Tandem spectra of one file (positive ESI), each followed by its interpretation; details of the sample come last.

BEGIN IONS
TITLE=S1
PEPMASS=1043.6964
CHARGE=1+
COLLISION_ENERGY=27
86.0960 22
104.1065 12
124.9992 12
184.0722 999 C5H15NO4P+
198.0876 12
504.3416 35
522.3521 173
END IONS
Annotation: Composition C52H105N2O14P2+; not identified further. Class: Glycerophospholipids. Confidence 0.99. Observed at 203 s.

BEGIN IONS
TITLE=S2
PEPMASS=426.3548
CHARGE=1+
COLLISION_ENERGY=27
81.0694 8
83.0851 8
85.0280 736 C4H5O2+
95.0851 13 C7H11+
97.1007 10
109.1006 10 C8H13+
121.1005 10
135.1161 14 C10H15+
139.1112 8
144.1010 31 C7H14NO2+
149.1315 12
157.0485 13
163.1471 8
167.1419 7
227.1261 9
241.1415 11 C13H21O4+
247.2402 24 C18H31+
255.1573 18 C14H23O4+
265.2507 41 C18H33O+
269.1728 21 C15H25O4+
283.1884 21 C16H27O4+
297.2040 20
311.2196 16 C18H31O4+
367.2818 57 C22H39O4+
426.3548 999 precursor
END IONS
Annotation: [M+H]+ of CAR 18:1, C25H47NO4; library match, given at the level the spectrum supports. The chain is known only by its carbons and double bonds. Class: acylcarnitine. Observed at 206 s.

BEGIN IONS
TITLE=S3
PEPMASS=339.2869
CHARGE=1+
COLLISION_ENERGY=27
77.0380 13
79.0536 21 C6H7+
81.0695 312 C6H9+
83.0485 16
83.0851 385 C6H11+
85.0641 28 C5H9O+
85.1007 65 C6H13+
93.0694 184 C7H9+
95.0850 494 C7H11+
97.0642 80 C6H9O+
97.1007 390 C7H13+
99.0796 19
101.0590 13
107.0849 161 C8H11+
109.1006 286 C8H13+
111.0799 70 C7H11O+
111.1162 132 C8H15+
121.1004 382 C9H13+
123.1161 104 C9H15+
125.0954 56 C8H13O+
127.1107 17
135.1160 351 C10H15+
137.1314 30 C10H17+
139.1109 53 C9H15O+
149.1315 150 C11H17+
151.1469 30 C11H19+
153.1265 43 C10H17O+
163.1469 63 C12H19+
165.1625 26 C12H21+
167.1414 18
177.1624 27 C13H21+
191.1782 18
205.1931 18
247.2404 60 C18H31+
265.2508 68 C18H33O+
339.2869 999 precursor
END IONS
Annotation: Composition C21H39O3+; not identified further. Class: Glycerolipids. Confidence 1.00. Observed at 206 s.

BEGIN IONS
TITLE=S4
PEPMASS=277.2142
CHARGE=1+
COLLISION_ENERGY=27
77.0382 138 C6H5+
79.0538 105 C6H7+
81.0694 519 C6H9+
83.0487 63 C5H7O+
83.0851 111 C6H11+
91.0537 271 C7H7+
93.0694 999 C7H9+
95.0487 61 C6H7O+
95.0850 463 C7H11+
97.0642 75 C6H9O+
97.1005 53 C7H13+
99.0799 192 C6H11O+
105.0693 220 C8H9+
107.0485 58 C7H7O+
107.0849 745 C8H11+
109.1006 156 C8H13+
119.0848 223 C9H11+
121.1004 684 C9H13+
131.0847 99 C10H11+
133.1003 235 C10H13+
135.1160 829 C10H15+
137.0953 55 C9H13O+
141.0900 67 C8H13O2+
143.0844 53 C11H11+
145.1004 80 C11H13+
147.1159 113 C11H15+
149.1315 236 C11H17+
151.1107 271 C10H15O+
159.1160 75 C12H15+
161.1314 234 C12H17+
163.1104 101 C11H15O+
163.1469 75 C12H19+
177.1264 56 C12H17O+
179.1418 611 C12H19O+
189.1262 53 C13H17O+
277.2141 398 precursor
END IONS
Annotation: Composition C18H29O2+; not identified further. Confidence 1.00. Observed at 209 s.

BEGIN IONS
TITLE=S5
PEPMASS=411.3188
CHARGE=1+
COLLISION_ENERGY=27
81.0695 17
83.0600 79 C4H7N2+
83.0851 19
84.0440 120 C4H6NO+
95.0851 26
97.1007 20
101.0704 80 C4H9N2O+
102.0544 33
109.1006 19
111.1163 15
121.1005 24
129.0652 459 C5H9N2O2+
130.0491 999 C5H8NO3+
135.1160 25
147.0755 419 C5H11N2O3+
149.1315 17
247.2404 31
265.2507 90 C18H33O+
282.2772 53 C18H36NO+
END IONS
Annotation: Composition C23H43N2O4+; not identified further. Class: Carboxylic acids and derivatives. Confidence 1.00. Observed at 217 s.

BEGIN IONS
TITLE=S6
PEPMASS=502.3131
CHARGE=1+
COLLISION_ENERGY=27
81.0695 13
85.0280 11
85.0644 21 C5H9O+
91.0538 26 C7H7+
93.0695 13
107.0850 12
109.0642 26 C7H9O+
111.0799 62
123.0798 12
125.0954 18
127.0746 34
129.0903 17
133.1004 999 C10H13+
135.0796 14
147.0795 32 C10H11O+
149.0952 249 C10H13O+
153.0900 99 C9H13O2+
171.1005 228 C9H15O3+
189.1109 161 C9H17O4+
337.1987 14
END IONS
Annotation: C29H40O6, [M+NH4]+: CCCc1ccc(C2OC(C(O)CO)C3OC(c4ccc(CCC)cc4)OC(CCC)C3O2)cc1 or an isomer (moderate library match). Compound class: Benzene and substituted derivatives. Observed at 218 s.

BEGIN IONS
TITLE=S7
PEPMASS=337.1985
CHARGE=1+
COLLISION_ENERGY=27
79.0539 51 C6H7+
81.0332 16
81.0695 142 C6H9+
83.0488 36
83.0852 37
85.0280 52 C4H5O2+
85.0644 131 C5H9O+
87.0436 18
91.0538 42 C7H7+
93.0695 108 C7H9+
95.0487 27
95.0851 59 C7H11+
97.0644 37
99.0436 40
99.0800 39
103.0385 33
103.0749 20
107.0850 70 C8H11+
109.0643 156 C7H9O+
111.0436 55 C6H7O2+
111.0799 311 C7H11O+
115.0384 43 C5H7O3+
115.0748 19
117.0693 21
123.0798 34
125.0954 63 C8H13O+
127.0747 137 C7H11O2+
129.0540 29
129.0903 41 C7H13O2+
133.1005 314 C10H13+
135.0797 54 C9H11O+
141.0902 19
149.0952 999 C10H13O+
153.0901 206 C9H13O2+
171.1005 145 C9H15O3+
189.1110 26
END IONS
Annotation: Composition C19H29O5+; not identified further. May be an in-source fragment. Confidence 0.99. Observed at 221 s.

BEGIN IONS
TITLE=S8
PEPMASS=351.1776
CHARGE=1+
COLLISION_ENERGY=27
81.0695 10
91.0538 13
95.0851 13
97.0279 31
97.0643 54 C6H9O+
111.0799 20
123.0797 18
125.0590 22
127.0382 14
127.0746 54 C7H11O2+
139.0745 19
141.0901 11
147.0795 999 C10H11O+
151.0744 51 C9H11O2+
165.0899 44 C10H13O2+
169.0848 38
END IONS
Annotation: Composition C19H27O6+; not identified further. Confidence 0.99. Observed at 221 s.

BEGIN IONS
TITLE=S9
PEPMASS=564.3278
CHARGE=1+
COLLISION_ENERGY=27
80.0491 999 C5H6N+
111.0798 14
133.1003 282 C10H13+
149.0951 49 C10H13O+
153.0899 18
171.1004 47 C9H15O3+
189.1107 36
END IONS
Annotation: Composition C25H52NNaO9P+; not identified further. Another ion of the same compound would help confirm this. Confidence 0.90. Observed at 222 s.

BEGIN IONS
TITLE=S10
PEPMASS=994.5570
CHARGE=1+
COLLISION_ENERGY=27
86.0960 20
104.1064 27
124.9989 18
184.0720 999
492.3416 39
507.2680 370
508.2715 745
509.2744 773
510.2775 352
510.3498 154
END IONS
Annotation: Unknown. Observed at 233 s.

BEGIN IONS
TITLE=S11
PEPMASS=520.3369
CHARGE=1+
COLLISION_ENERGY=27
86.0960 26
104.1064 70 C5H14NO+
184.0721 999 C5H15NO4P+
256.2620 11
502.3256 21
520.3361 27 precursor
END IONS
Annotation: Level 3: LPC 18:2 | C26H50NO7P | [M+H]+. The chain is known only by its carbons and double bonds. Observed at 247 s.

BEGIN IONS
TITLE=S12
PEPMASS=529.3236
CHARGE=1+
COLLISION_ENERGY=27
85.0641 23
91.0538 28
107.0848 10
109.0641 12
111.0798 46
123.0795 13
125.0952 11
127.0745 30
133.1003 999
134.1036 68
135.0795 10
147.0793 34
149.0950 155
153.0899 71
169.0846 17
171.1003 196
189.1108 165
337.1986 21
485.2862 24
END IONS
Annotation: No annotation. Observed at 249 s.

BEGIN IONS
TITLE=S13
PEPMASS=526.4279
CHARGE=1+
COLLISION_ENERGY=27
87.0436 22
89.0592 767
131.0696 16
133.0851 999
177.1109 285
195.1214 20
221.1367 48
239.1472 63 C10H23O6+
256.2617 63 C16H34NO+
283.1732 64 C12H27O7+
327.1989 457 C14H31O8+
END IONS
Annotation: Ion C27H60NO8+, likely [M+NH4]+ of C27H56O8; structure open. Class: Organooxygen compounds. Confidence 0.99. Observed at 257 s.
Chance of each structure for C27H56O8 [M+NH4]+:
CCCCCCCCCCCCCOCCOCCOCCOCCOCCOCCOCCO, p=0.19
CCCCCCCCCCCC(C)OCCOCCOCCOCCOCCOCCOCCO (in silico), p=0.10
other, p=0.71

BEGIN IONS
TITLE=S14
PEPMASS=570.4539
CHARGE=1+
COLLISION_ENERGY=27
86.0960 20
87.0436 30
89.0592 824 C4H9O2+
131.0695 28
133.0851 999 C6H13O3+
175.0951 11
177.1109 328 C8H17O4+
195.1208 13
221.1368 45 C10H21O5+
239.1472 25
283.1731 45 C12H27O7+
327.1988 52 C14H31O8+
371.2248 335 C16H35O9+
END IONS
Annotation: Ion C29H64NO9+, likely [M+NH4]+ of C29H60O9; structure open. Class: Organooxygen compounds. Confidence 0.96. Observed at 257 s.
Chance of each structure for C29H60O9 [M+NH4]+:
CCCCCCCCCCCC(C)OCCOCCOCCOCCOCCOCCOCCOCCO, p=0.26
CCCCCCCCCCCCCOCCOCCOCCOCCOCCOCCOCCOCCO, p=0.14
CCCCCCCCCCC(CC)OCCOCCOCCOCCOCCOCCOCCOCCO (in silico), p=0.04
CCCCCCC(CCCCCC)OCCOCCOCCOCCOCCOCCOCCOCCO (in silico), p=0.03
other, p=0.53

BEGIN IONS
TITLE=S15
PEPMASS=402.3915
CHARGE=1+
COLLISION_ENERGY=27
88.0752 5
340.3549 195 C22H46NO+
384.3808 17 C24H50NO2+
402.3913 999 precursor
END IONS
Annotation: Ion C24H52NO3+, likely [M+H]+ of C24H51NO3; structure open. Class: Organonitrogen compounds. Confidence 0.95. Observed at 258 s.
Chance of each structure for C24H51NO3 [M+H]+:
2-[2-(2-hydroxyethoxy)ethyl-octadecylamino]ethanol, CCCCCCCCCCCCCCCCCCN(CCO)CCOCCO, p=0.49
other, p=0.51

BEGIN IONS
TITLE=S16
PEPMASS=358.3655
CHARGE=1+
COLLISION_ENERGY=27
88.0753 10
106.0857 16
340.3552 30 C22H46NO+
358.3655 999 precursor
END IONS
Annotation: Composition C22H48NO2+; not identified further. Confidence 1.00. Observed at 272 s.

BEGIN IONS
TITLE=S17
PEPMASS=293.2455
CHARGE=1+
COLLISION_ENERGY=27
81.0695 907 C6H9+
83.0850 75 C6H11+
85.0641 39
91.0536 43 C7H7+
93.0694 161 C7H9+
95.0850 999 C7H11+
97.1005 45 C7H13+
105.0692 41 C8H9+
107.0848 153 C8H11+
109.1006 484 C8H13+
119.0848 55 C9H11+
121.1004 196 C9H13+
123.1161 229 C9H15+
131.0847 106 C10H11+
133.1003 81 C10H13+
135.1160 169 C10H15+
137.1316 229 C10H17+
145.1001 84 C11H13+
147.1160 81 C11H15+
149.0950 61 C10H13O+
149.1315 134 C11H17+
151.1473 133 C11H19+
159.1158 118 C12H15+
161.1315 67 C12H17+
163.1106 73 C11H15O+
163.1470 102 C12H19+
173.1314 130
177.1263 86 C12H17O+
177.1627 65 C13H21+
187.1470 57
191.1418 65 C13H19O+
219.2093 39
223.1679 51 C14H23O2+
243.2092 91 C18H27+
261.2191 97 C18H29O+
293.2453 170 precursor
END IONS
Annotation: Ion C19H33O2+, likely [M+H]+ of C19H32O2; structure open. Class: Fatty Acyls. Confidence 0.93. Observed at 280 s.

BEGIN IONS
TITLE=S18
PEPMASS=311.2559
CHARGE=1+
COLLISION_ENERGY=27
81.0695 767 C6H9+
83.0851 240 C6H11+
91.0538 108 C7H7+
93.0694 287 C7H9+
95.0850 999 C7H11+
97.0643 127 C6H9O+
97.1007 394 C7H13+
99.0799 634 C6H11O+
105.0693 122 C8H9+
107.0849 463 C8H11+
109.1006 660 C8H13+
119.0848 123 C9H11+
121.1004 423 C9H13+
123.1161 309 C9H15+
125.0953 477 C8H13O+
131.0847 152 C10H11+
133.1004 160 C10H13+
135.0797 124 C9H11O+
135.1160 565 C10H15+
137.1316 211 C10H17+
145.1003 123 C11H13+
147.1159 660 C11H15+
149.1315 211 C11H17+
151.1472 106 C11H19+
153.1264 320 C10H17O+
159.1160 114 C12H15+
161.1314 146 C12H17+
163.1107 124 C11H15O+
163.1470 244 C12H19+
165.1263 214 C11H17O+
173.1313 230
181.1574 156 C12H21O+
233.2245 110 C17H29+
243.2090 339 C18H27+
261.2194 433 C18H29O+
279.2299 548 C18H31O2+
END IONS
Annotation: Composition C19H35O3+; not identified further. Confidence 1.00. Observed at 285 s.

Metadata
Sample origin: Helicoverpa armigera
Instrument: Thermo Fusion Tribrid Orbitrap
This injection: time: late response (48 h); medium: artificial diet; material: whole larvae; treatment: artificial diet with rCanPI-7 protease inhibitor; method: positive mode; chromatography: Reversed phase; ACQUITY UPLC HSS T3 (100 x 2.1mm,1.8um)
Dataset: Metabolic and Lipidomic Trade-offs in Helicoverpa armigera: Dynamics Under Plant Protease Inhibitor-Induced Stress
